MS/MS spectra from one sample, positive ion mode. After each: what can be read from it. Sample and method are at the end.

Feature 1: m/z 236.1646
91.055; 351 [C7H7+ (loss of C7H15NO2)] | 101.060; 54 [C5H9O2+ (loss of C9H13N)] | 104.071; 27 [C4H10NO2+ (loss of C10H12)] | 117.998; 30
120.048; 43 | 126.055; 50 [C6H8NO2+ (loss of C8H14)] | 136.113; 31 [C9H14N+ (loss of C5H8O2)] | 138.055; 103 [C7H8NO2+ (loss of C7H14)]
144.066; 39 | 144.102; 107 [C7H14NO2+ (loss of C7H8)] | 176.108; 25 [C11H14NO+ (loss of C3H8O)] | 178.090; 139
218.119; 47 | 236.166; 999 [C14H22NO2+ (precursor)]
Call: Ion formula C14H22NO2+; adduct and structure open. Elutes at 45 s.

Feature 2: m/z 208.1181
88.076; 553 [C4H10NO+ (loss of C4H8O4)] | 91.055; 750 [C7H7+ (loss of CH11NO5)] | 104.071; 999 [C4H10NO2+ (loss of C4H8O3)] | 112.076; 100 [C6H10NO+ (loss of C2H8O4)]
116.071; 914 [C5H10NO2+ (loss of C3H8O3)] | 130.086; 83 [C6H12NO2+ (loss of C2H6O3)] | 136.062; 317 | 142.086; 244 [C7H12NO2+ (loss of CH6O3)]
144.066; 185 [C6H10NO3+ (loss of C2H8O2)] | 144.102; 107 [C7H14NO2+ (loss of CH2O2 + H2O)] | 148.097; 707 [C6H14NO3+ (loss of C2H4O2)] | 172.097; 94 [C8H14NO3+ (loss of 2 H2O)]
190.107; 163 | 208.117; 758 [C8H18NO5+ (precursor)]
Call: Ion formula C8H18NO5+; adduct and structure open. Elutes at 43 s.

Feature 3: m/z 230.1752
82.066; 13 | 93.070; 9 | 95.086; 16 | 96.081; 14
102.055; 38 [C4H8NO2+ (loss of C8H16O)] | 116.071; 15 | 162.076; 57 | 194.154; 165 [C12H20NO+ (loss of 2 H2O)]
212.164; 420 [C12H22NO2+ (loss of H2O)] | 230.175; 999 [C12H24NO3+ (precursor)]
Call: Likely formula C12H23NO3 ([M+H]+, ion C12H24NO3+). Elutes at 40 s.

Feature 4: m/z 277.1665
80.948; 128 | 82.945; 115 | 114.103; 410 [C5H12N3+ (loss of C9H9NO2)] | 115.087; 56 [C5H11N2O+ (loss of C9H10N2O)]
119.050; 37 [C8H7O+ (loss of C6H14N4O)] | 125.035; 30 | 131.130; 62 [C5H15N4+ (loss of C9H6O2)] | 147.044; 999 [C9H7O2+ (loss of C5H14N4)]
217.134; 131 [C13H17N2O+ (loss of CH4N2O)] | 218.118; 178 [C13H16NO2+ (loss of CH5N3)] | 235.145; 25 [C13H19N2O2+ (loss of CH2N2)] | 259.110; 42
259.145; 40 | 260.140; 165 [C14H18N3O2+ (loss of NH3)]
Call: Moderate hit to Coumaroyl agmatine, NC(N)=NCCCCNC(=O)C=Cc1ccc(O)cc1; C14H20N4O2 as [M+H]+. The formula is firmer than the structure. Compound class: Phenylpropanoids and polyketides / Cinnamic acids and derivatives. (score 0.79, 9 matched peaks). Elutes at 42 s.

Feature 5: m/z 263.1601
86.097; 104 [C5H12N+ (loss of C6H11NO5)] | 118.087; 54 [C5H12NO2+ (loss of C6H11NO3)] | 132.102; 62 [C6H14NO2+ (loss of C5H9NO3)] | 154.086; 664 [C8H12NO2+ (loss of C3H11NO3)]
171.114; 39 | 172.097; 999 [C8H14NO3+ (loss of C3H9NO2)] | 216.993; 54 | 218.118; 46
245.091; 65 | 245.131; 90 | 245.151; 41 [C11H21N2O4+ (loss of H2O)] | 246.112; 50
246.134; 145 [C11H20NO5+ (loss of NH3)] | 263.161; 327 [C11H23N2O5+ (precursor)]
Call: Likely formula C11H22N2O5 ([M+H]+, ion C11H23N2O5+). Elutes at 53 s.

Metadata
Source given for the study: environmental samples
Instrument: Q Exactive
Sample: method: C18 reverse phase, Q Exactive; material: seawater dissolved organic matter; extract: solid phase extraction (PPL), methanol elution; depth (m): 15; setting: nearshore
Project: DOM samples from Aruba 2019
